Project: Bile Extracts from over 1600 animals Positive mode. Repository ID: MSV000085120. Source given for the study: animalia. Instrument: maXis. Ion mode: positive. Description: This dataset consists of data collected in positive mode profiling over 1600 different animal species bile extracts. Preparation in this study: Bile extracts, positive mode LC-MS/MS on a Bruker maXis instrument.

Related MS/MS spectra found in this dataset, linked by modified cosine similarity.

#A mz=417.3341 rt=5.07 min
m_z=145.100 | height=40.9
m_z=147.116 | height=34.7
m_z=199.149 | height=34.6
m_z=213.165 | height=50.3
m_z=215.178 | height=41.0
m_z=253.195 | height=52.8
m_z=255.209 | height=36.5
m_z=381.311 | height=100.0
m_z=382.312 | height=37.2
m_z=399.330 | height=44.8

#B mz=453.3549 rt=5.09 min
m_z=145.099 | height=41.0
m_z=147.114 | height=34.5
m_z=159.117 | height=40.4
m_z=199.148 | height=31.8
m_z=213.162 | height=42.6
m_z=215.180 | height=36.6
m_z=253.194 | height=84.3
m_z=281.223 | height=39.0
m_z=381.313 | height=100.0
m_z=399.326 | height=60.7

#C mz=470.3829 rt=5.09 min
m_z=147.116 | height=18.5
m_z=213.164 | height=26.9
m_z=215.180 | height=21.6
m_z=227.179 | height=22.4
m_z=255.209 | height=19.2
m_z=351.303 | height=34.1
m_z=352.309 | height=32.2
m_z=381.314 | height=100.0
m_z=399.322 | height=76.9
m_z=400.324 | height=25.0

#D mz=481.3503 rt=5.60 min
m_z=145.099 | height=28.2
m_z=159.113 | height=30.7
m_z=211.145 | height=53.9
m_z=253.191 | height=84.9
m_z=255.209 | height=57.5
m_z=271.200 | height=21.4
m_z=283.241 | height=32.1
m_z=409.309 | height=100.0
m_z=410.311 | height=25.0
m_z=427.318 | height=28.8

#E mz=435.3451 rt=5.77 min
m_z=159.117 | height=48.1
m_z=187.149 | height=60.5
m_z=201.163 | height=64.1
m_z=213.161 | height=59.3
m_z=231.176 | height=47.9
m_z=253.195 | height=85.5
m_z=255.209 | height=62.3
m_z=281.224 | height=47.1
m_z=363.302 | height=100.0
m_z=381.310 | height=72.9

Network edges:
B - A: 36.021 (+H4O2)
B - E: 18.010 (+H2O)
C - B: 17.028 (+H3N)
D - B: 27.995 (+CO)

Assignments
B: Level 2: C27H48O5 | [M+H]+ | CC(CO)C(O)CCC(C)C1CCC2C3C(O)CC4CC(O)CCC4(C)C3CC(O)C12C Alternative with the same formula: 5beta-Bufol (CC(CCCC(C)(O)CO)C1CCC2C3C(O)CC4CC(O)CCC4(C)C3CC(O)C12C). Belongs to Steroids and steroid derivatives.
A: Ion formula C27H45O3+; adduct and structure open. Likely class: Steroids and steroid derivatives. May be an in-source fragment.
E: Fragment formulas: 381.310 C27H41O+, 363.302 C27H39+. Ion formula C27H47O4+; adduct and structure open. Likely class: Steroids and steroid derivatives.
C: Ion formula C27H52NO5+; adduct and structure open. Likely class: Steroids and steroid derivatives.
D: Ion C28H49O6+, likely [M+H]+ of C28H48O6; structure open. Likely class: Steroids and steroid derivatives.
